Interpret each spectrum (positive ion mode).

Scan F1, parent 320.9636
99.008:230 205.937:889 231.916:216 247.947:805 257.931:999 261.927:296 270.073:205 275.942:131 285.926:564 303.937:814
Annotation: Ion C10H11BrClN2O3+, likely [M+H]+ of C10H10BrClN2O3; structure open. Eluted at 10.4 min.
Peak formulas, by exact mass: 99.008 C4H3O3+; 205.937 C6H6BrClN+; 231.916 C7H4BrClNO+ (loss of C3H7NO2); 247.947 C8H8BrClNO+ (loss of C2H3NO2); 257.931 C9H6BrClNO+ (loss of CH5NO2); 261.927 C8H6BrClNO2+ (loss of C2H5NO); 275.942 C9H8BrClNO2+ (loss of CH3NO); 285.926 C10H6BrClNO2+ (loss of H2O + NH3); 303.937 C10H8BrClNO3+ (loss of NH3)

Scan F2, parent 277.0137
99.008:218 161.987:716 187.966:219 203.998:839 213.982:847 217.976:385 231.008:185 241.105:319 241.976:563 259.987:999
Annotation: Ion C10H11Cl2N2O3+, likely [M+H]+ of C10H10Cl2N2O3; structure open. Eluted at 10.1 min.
Candidates for C10H10Cl2N2O3 [M+H]+, with the chance of each: Nc1cc(Cl)c(Cl)cc1C(=O)CC(N)C(=O)O (in silico) 0.06; Nc1c(Cl)cc(Cl)cc1C(=O)CC(N)C(=O)O (in silico) 0.06; something else 0.88
Peak formulas, by exact mass: 99.008 C4H3O3+; 161.987 C6H6Cl2N+; 187.966 C7H4Cl2NO+ (loss of C3H7NO2); 203.998 C8H8Cl2NO+ (loss of C2H3NO2); 213.982 C9H6Cl2NO+ (loss of CH5NO2); 217.976 C8H6Cl2NO2+ (loss of C2H5NO); 231.008 C9H9Cl2N2O+ (loss of CH2O2); 241.976 C10H6Cl2NO2+ (loss of H2O + NH3); 259.987 C10H8Cl2NO3+ (loss of NH3)

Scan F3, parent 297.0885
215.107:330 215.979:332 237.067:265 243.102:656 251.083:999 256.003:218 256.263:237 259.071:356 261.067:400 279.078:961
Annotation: Composition C15H18ClO4+; not identified further. Eluted at 13.2 min.
Peak formulas, by exact mass: 215.107 C14H15O2+ (loss of CH3ClO2); 237.067 C13H14ClO2+ (loss of C2H4O2); 243.102 C15H15O3+ (loss of H3ClO); 251.083 C14H16ClO2+ (loss of CH2O2); 261.067 C15H14ClO2+ (loss of 2 H2O); 279.078 C15H16ClO3+ (loss of H2O)

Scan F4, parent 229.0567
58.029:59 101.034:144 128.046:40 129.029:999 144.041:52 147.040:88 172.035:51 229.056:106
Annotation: Ion C7H9N4O5+, likely [M+H]+ of C7H8N4O5; structure open. Eluted at 7.7 min.
Peak formulas, by exact mass: 58.029 C2H4NO+; 101.034 C3H5N2O2+; 128.046 C4H6N3O2+; 129.029 C4H5N2O3+; 144.041 C4H6N3O3+ (loss of C3H3NO2); 147.040 C4H7N2O4+ (loss of C3H2N2O); 172.035 C5H6N3O4+ (loss of C2H3NO); 229.056 precursor

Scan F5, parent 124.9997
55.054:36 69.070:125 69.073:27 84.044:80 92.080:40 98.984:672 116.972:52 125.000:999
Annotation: Composition C2H6O4P+; not identified further. Possibly formed in the source. Eluted at 14.0 min.
Peak formulas, by exact mass: 98.984 H4O4P+ (loss of C2H2); 125.000 precursor

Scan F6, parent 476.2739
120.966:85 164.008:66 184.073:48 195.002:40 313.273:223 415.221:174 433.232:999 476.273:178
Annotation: LPE 16:0, C21H44NO7P, [M+Na]+ (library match). Eluted at 18.0 min.
Peak formulas, by exact mass: 164.008 C2H8NNaO4P+; 195.002 C3H9NaO6P+; 313.273 C19H37O3+; 415.221 C19H37NaO6P+ (loss of C2H7NO); 433.232 C19H39NaO7P+ (loss of C2H5N); 476.273 precursor

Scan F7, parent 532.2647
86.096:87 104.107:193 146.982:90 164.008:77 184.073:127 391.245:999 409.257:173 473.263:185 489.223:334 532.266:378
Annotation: Composition C23H44NNaO9P+; not identified further. Eluted at 13.3 min.
Peak formulas, by exact mass: 86.096 C5H12N+; 104.107 C5H14NO+; 146.982 C2H5NaO4P+; 164.008 C2H8NNaO4P+; 391.245 C21H36NaO5+; 409.257 C21H38NaO6+; 473.263 C22H43NaO7P+ (loss of CHNO2); 489.223 C21H39NaO9P+ (loss of C2H5N); 532.266 precursor

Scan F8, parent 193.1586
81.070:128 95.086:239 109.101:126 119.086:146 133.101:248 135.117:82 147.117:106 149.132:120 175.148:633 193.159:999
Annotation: Composition C13H21O+; not identified further. Eluted at 13.6 min.
Peak formulas, by exact mass: 81.070 C6H9+; 95.086 C7H11+ (loss of C6H10O); 109.101 C8H13+ (loss of C5H8O); 119.086 C9H11+ (loss of C4H10O); 133.101 C10H13+ (loss of C3H8O); 135.117 C10H15+ (loss of C3H6O); 147.117 C11H15+ (loss of C2H6O); 149.132 C11H17+ (loss of C2H4O); 175.148 C13H19+ (loss of H2O); 193.159 precursor

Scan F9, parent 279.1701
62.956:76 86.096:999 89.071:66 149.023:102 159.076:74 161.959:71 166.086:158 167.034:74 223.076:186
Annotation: Ion C15H23N2O3+, likely [M+H]+ of C15H22N2O3; structure open. Class: Carboxylic acids and derivatives. Eluted at 9.8 min.
Candidates for C15H22N2O3 [M+H]+, with the chance of each: H-Ile-Phe, CCC(C)C(N)C(=O)NC(Cc1ccccc1)C(=O)O 0.17; H-Leu-Phe-OH, CC(C)CC(N)C(=O)NC(Cc1ccccc1)C(=O)O 0.06; something else 0.77
Peak formulas, by exact mass: 86.096 C5H12N+; 89.071 C3H9N2O+; 149.023 C8H5O3+; 159.076 C6H11N2O3+; 166.086 C9H12NO2+

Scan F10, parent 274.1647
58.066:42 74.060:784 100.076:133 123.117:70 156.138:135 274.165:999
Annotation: Ion C13H24NO5+, likely [M+H]+ of C13H23NO5; structure open. Eluted at 8.9 min.
Candidates for C13H23NO5 [M+H]+, with the chance of each: CC1(C)CC(OC(=O)CCC(=O)O)CC(C)(C)N1O 0.42; CC(C(=O)O)C(=O)OC1CC(C)(C)N(O)C(C)(C)C1 0.17; CC1(C)CCC(OC(=O)CCC(=O)O)C(C)(C)N1O 0.06; 1-O-ethyl 2-O-(1-hydroxy-2,2,6,6-tetramethylpiperidin-4-yl), CCOC(=O)C(=O)OC1CC(C)(C)N(O)C(C)(C)C1 0.05; CC1(C)C(O)CCN(OC(=O)CCC(=O)O)C1(C)C 0.05; something else 0.25
Peak formulas, by exact mass: 58.066 C3H8N+; 74.060 C3H8NO+; 100.076 C5H10NO+; 123.117 C9H15+; 156.138 C9H18NO+; 274.165 precursor

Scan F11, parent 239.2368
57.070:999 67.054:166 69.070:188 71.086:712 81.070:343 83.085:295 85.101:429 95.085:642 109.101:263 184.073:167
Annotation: Composition C16H31O+; not identified further. Eluted at 14.0 min.
Peak formulas, by exact mass: 57.070 C4H9+; 67.054 C5H7+; 69.070 C5H9+; 71.086 C5H11+; 81.070 C6H9+; 83.085 C6H11+; 85.101 C6H13+; 95.085 C7H11+; 109.101 C8H13+

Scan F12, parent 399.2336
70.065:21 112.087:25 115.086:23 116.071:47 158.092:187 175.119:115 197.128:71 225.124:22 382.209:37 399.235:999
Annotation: Ion C17H31N6O5+, likely [M+H]+ of C17H30N6O5; structure open. Class: Polypeptides. Eluted at 7.8 min.
Candidates for C17H30N6O5 [M+H]+, with the chance of each: CC(C)CC(NC(=O)C1CCC(=O)N1)C(=O)NC(CCCN=C(N)N)C(=O)O 0.45; Pyroglutamylisoleucylarginine, CCC(C)C(NC(=O)C1CCC(=O)N1)C(=O)NC(CCCN=C(N)N)C(=O)O 0.12; something else 0.43
Peak formulas, by exact mass: 70.065 C4H8N+; 112.087 C5H10N3+; 115.086 C5H11N2O+; 116.071 C5H10NO2+; 158.092 C6H12N3O2+; 175.119 C6H15N4O2+; 197.128 C10H17N2O2+; 225.124 C11H17N2O3+; 382.209 C17H28N5O5+ (loss of NH3); 399.235 precursor

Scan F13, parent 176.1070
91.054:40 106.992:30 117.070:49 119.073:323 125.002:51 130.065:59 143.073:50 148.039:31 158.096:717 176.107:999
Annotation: Composition C11H14NO+; not identified further. Eluted at 8.0 min.
Peak formulas, by exact mass: 91.054 C7H7+ (loss of C4H7NO); 117.070 C9H9+ (loss of C2H5NO); 119.073 C8H9N+•; 130.065 C9H8N+ (loss of C2H6O); 158.096 C11H12N+ (loss of H2O); 176.107 precursor

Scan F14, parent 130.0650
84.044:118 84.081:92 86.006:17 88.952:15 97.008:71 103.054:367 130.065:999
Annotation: Composition C9H8N+; not identified further. Eluted at 10.2 min.
Peak formulas, by exact mass: 103.054 C8H7+ (loss of HCN); 130.065 precursor

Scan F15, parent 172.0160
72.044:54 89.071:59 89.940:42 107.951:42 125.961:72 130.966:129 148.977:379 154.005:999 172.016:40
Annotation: Ion C7H7ClNO2+, likely [M+H]+ of C7H6ClNO2; structure open. Eluted at 12.3 min.
Candidates for C7H6ClNO2 [M+H]+, with the chance of each: 2-amino-5-chlorobenzoic acid, Nc1ccc(Cl)cc1C(=O)O 0.22; 2-Amino-3-chlorobenzoic acid, Nc1c(Cl)cccc1C(=O)O 0.12; 2-Amino-4-chlorobenzoic acid, Nc1cc(Cl)ccc1C(=O)O 0.12; something else 0.54
Peak formulas, by exact mass: 72.044 C3H6NO+ (loss of C4HClO); 154.005 C7H5ClNO+ (loss of H2O); 172.016 precursor

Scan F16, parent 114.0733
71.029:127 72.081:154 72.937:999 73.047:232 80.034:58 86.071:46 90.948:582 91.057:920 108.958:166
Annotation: No confident match or formula. Eluted at 11.5 min.

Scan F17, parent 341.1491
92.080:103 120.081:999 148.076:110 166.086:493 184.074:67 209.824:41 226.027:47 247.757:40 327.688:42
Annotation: Composition C19H21N2O4+; not identified further. Eluted at 12.4 min.
Peak formulas, by exact mass: 120.081 C8H10N+; 148.076 C9H10NO+; 166.086 C9H12NO2+

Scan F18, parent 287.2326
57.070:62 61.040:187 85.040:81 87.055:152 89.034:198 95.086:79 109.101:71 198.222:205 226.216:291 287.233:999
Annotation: Composition C15H31N2O3+; not identified further. Eluted at 13.4 min.
Peak formulas, by exact mass: 57.070 C4H9+; 85.040 C3H5N2O+; 87.055 C3H7N2O+; 89.034 C2H5N2O2+; 95.086 C7H11+; 109.101 C8H13+; 198.222 C13H28N+ (loss of C2H3NO3); 226.216 C14H28NO+ (loss of CH3NO2); 287.233 precursor

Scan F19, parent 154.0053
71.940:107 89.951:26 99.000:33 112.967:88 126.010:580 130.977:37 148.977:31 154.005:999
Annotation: Composition C7H5ClNO+; not identified further. Eluted at 12.2 min.
Candidates for C7H6ClNO2 [M+H-H2O]+, with the chance of each: 2-amino-5-chlorobenzoic acid, Nc1ccc(Cl)cc1C(=O)O 0.13; 2-Amino-4-chlorobenzoic acid, Nc1cc(Cl)ccc1C(=O)O 0.05; 2-Amino-3-chlorobenzoic acid, Nc1c(Cl)cccc1C(=O)O 0.03; something else 0.79
Peak formulas, by exact mass: 99.000 C5H4Cl+ (loss of C2HNO); 112.967 C4ClNO+•; 126.010 C6H5ClN+ (loss of CO); 154.005 precursor

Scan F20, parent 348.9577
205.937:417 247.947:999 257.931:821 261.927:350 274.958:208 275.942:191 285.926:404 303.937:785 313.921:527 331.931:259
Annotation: Ion C11H11BrClN2O4+, likely [M+H]+ of C11H10BrClN2O4; structure open. Eluted at 9.4 min.
Peak formulas, by exact mass: 205.937 C6H6BrClN+; 247.947 C8H8BrClNO+; 257.931 C9H6BrClNO+ (loss of C2H5NO3); 261.927 C8H6BrClNO2+ (loss of C3H5NO2); 274.958 C9H9BrClN2O+ (loss of C2H2O3); 275.942 C9H8BrClNO2+ (loss of C2H3NO2); 285.926 C10H6BrClNO2+ (loss of CH5NO2); 303.937 C10H8BrClNO3+ (loss of CH3NO); 313.921 C11H6BrClNO3+ (loss of H2O + NH3); 331.931 C11H8BrClNO4+ (loss of NH3)

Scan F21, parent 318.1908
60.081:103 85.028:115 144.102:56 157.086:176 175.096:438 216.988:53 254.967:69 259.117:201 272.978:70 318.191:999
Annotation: Ion C15H28NO6+, likely [M+H]+ of C15H27NO6; structure open. Eluted at 8.9 min.
Peak formulas, by exact mass: 60.081 C3H10N+; 85.028 C4H5O2+; 144.102 C7H14NO2+; 157.086 C8H13O3+; 175.096 C8H15O4+; 259.117 C12H19O6+ (loss of C3H9N); 318.191 precursor

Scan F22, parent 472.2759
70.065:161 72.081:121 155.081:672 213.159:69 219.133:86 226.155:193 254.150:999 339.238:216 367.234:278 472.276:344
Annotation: Ion C21H38N5O7+, likely [M+H]+ of C21H37N5O7; structure open. Eluted at 8.8 min.
Candidates for C21H37N5O7 [M+H]+, with the chance of each: CCC(C)C(NC(=O)C(NC(=O)CNC(=O)C1CCCN1)C(C)C)C(=O)NC(CO)C(=O)O (in silico) 0.10; CC(C)CC(NC(=O)C(NC(=O)CNC(=O)C1CCCN1)C(C)C)C(=O)NC(CO)C(=O)O (in silico) 0.04; something else 0.86
Peak formulas, by exact mass: 70.065 C4H8N+; 72.081 C4H10N+; 155.081 C7H11N2O2+; 213.159 C11H21N2O2+; 226.155 C11H20N3O2+; 254.150 C12H20N3O3+; 367.234 C18H31N4O4+; 472.276 precursor

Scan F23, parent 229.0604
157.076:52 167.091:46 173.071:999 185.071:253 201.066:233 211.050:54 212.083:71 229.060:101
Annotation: Ion C12H9N2O3+, likely [M+H]+ of C12H8N2O3; structure open. Eluted at 9.9 min.
Peak formulas, by exact mass: 157.076 C10H9N2+ (loss of C2O3); 173.071 C10H9N2O+ (loss of C2O2); 185.071 C11H9N2O+ (loss of CO2); 201.066 C11H9N2O2+ (loss of CO); 211.050 C12H7N2O2+ (loss of H2O); 229.060 precursor

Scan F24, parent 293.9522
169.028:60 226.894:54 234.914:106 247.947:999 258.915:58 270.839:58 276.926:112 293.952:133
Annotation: Ion C9H10BrClNO3+, likely [M+H]+ of C9H9BrClNO3; structure open. Eluted at 8.4 min.
Candidates for C9H9BrClNO3 [M+H]+, with the chance of each: 3-bromo-5-chlorotyrosine, NC(Cc1cc(Cl)c(O)c(Br)c1)C(=O)O 0.41; NC(Cc1cc(Cl)c(O)cc1Br)C(=O)O (in silico) 0.03; something else 0.56
Peak formulas, by exact mass: 247.947 C8H8BrClNO+ (loss of CH2O2); 258.915 C9H5BrClO2+ (loss of H2O + NH3); 276.926 C9H7BrClO3+ (loss of NH3); 293.952 precursor

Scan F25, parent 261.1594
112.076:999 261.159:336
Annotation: Composition C15H21N2O2+; not identified further. Eluted at 11.3 min.
Peak formulas, by exact mass: 112.076 C6H10NO+; 261.159 precursor

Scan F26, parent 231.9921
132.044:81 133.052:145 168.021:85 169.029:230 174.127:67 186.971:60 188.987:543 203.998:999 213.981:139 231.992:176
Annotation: Ion C9H8Cl2NO2+, likely [M+H]+ of C9H7Cl2NO2; structure open. Eluted at 10.5 min.
Candidates, with the chance of each: 5,7-dichloro-6-hydroxy-3,4-dihydro-2H-isoquinolin-1-one, O=C1NCCc2c1cc(Cl)c(O)c2Cl as [M+H]+ 0.15; O=C1NCCc2cc(Cl)c(O)c(Cl)c21 as [M+H]+ (in silico) 0.06; NC(Cc1cc(Cl)c(O)c(Cl)c1)C(=O)O as [M+H-H2O]+ 0.04; something else 0.75
Peak formulas, by exact mass: 132.044 C8H6NO+ (loss of CH2Cl2O); 133.052 C8H7NO+•; 168.021 C8H7ClNO+ (loss of CHClO); 169.029 C8H8ClNO+•; 186.971 C8H5Cl2O+ (loss of CH3NO); 188.987 C8H7Cl2O+ (loss of HNCO); 203.998 C8H8Cl2NO+ (loss of CO); 231.992 precursor

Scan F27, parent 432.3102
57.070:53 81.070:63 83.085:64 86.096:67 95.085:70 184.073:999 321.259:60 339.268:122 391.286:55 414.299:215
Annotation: Formula only (level 4): ion C26H42NO4+; adduct uncertain. Eluted at 13.4 min.
Peak formulas, by exact mass: 57.070 C4H9+; 81.070 C6H9+; 83.085 C6H11+; 86.096 C5H12N+; 95.085 C7H11+; 184.073 C9H12O4+•; 321.259 C24H33+; 339.268 C24H35O+ (loss of C2H7NO3); 414.299 C26H40NO3+ (loss of H2O)

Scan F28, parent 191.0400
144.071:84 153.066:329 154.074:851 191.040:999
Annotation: No confident match or formula. Eluted at 12.4 min.

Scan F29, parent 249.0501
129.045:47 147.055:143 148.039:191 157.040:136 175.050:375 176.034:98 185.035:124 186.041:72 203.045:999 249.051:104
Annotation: Ion C11H9N2O5+, likely [M+H]+ of C11H8N2O5; structure open. Eluted at 8.0 min.
Peak formulas, by exact mass: 129.045 C8H5N2+; 147.055 C8H7N2O+; 148.039 C8H6NO2+; 157.040 C9H5N2O+ (loss of C2H4O4); 175.050 C9H7N2O2+ (loss of C2H2O3); 176.034 C9H6NO3+ (loss of C2H3NO2); 203.045 C10H7N2O3+ (loss of CH2O2); 249.051 precursor

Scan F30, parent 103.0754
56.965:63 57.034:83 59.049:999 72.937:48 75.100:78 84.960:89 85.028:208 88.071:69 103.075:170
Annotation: Composition C5H11O2+; not identified further. Possibly formed in the source. Eluted at 9.8 min.
Peak formulas, by exact mass: 57.034 C3H5O+ (loss of C2H6O); 59.049 C3H7O+ (loss of C2H4O); 103.075 precursor

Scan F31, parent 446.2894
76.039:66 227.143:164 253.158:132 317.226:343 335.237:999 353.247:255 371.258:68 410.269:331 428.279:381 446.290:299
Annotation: Composition C26H40NO5+; not identified further. Eluted at 12.7 min.
Peak formulas, by exact mass: 76.039 C2H6NO2+; 227.143 C16H19O+; 253.158 C18H21O+; 317.226 C24H29+; 335.237 C24H31O+; 353.247 C24H33O2+ (loss of C2H7NO3); 371.258 C24H35O3+ (loss of C2H5NO2); 410.269 C26H36NO3+ (loss of 2 H2O); 428.279 C26H38NO4+ (loss of H2O); 446.290 precursor

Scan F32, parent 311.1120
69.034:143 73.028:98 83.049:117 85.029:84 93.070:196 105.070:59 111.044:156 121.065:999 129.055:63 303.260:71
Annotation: Composition C15H19O7+; not identified further. Eluted at 12.0 min.
Peak formulas, by exact mass: 69.034 C4H5O+; 73.028 C3H5O2+; 83.049 C5H7O+; 85.029 C4H5O2+; 93.070 C7H9+; 105.070 C8H9+; 111.044 C6H7O2+; 121.065 C8H9O+; 129.055 C6H9O3+

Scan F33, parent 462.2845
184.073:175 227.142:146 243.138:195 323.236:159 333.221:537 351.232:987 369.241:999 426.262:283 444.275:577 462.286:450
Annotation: Composition C26H40NO6+; not identified further. Eluted at 12.7 min.
Peak formulas, by exact mass: 184.073 C9H12O4+•; 227.142 C16H19O+; 243.138 C16H19O2+; 323.236 C23H31O+; 333.221 C24H29O+; 351.232 C24H31O2+; 369.241 C24H33O3+ (loss of C2H7NO3); 426.262 C26H36NO4+ (loss of 2 H2O); 444.275 C26H38NO5+ (loss of H2O); 462.286 precursor

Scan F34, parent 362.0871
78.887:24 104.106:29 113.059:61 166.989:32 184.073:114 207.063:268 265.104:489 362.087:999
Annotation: [M+Na]+ of C12H21NO8S: topiramate, CC1(C)OC2COC3(COS(N)(=O)=O)OC(C)(C)OC3C2O1, or an isomer much like it. Class: Dioxolopyrans. Eluted at 12.6 min.
Candidates for C12H21NO8S [M+Na]+, with the chance of each: topiramate, CC1(C)OC2COC3(COS(N)(=O)=O)OC(C)(C)OC3C2O1 0.91; something else 0.09
Peak formulas, by exact mass: 104.106 C5H14NO+; 113.059 C6H9O2+; 207.063 C9H12NaO4+; 265.104 C12H18NaO5+ (loss of H3NO3S); 362.087 precursor

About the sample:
Sample origin: Homo sapiens
Run details: method: LC-MS/MS positive, data-dependent MS2 setting IE1; material: serum
Dataset: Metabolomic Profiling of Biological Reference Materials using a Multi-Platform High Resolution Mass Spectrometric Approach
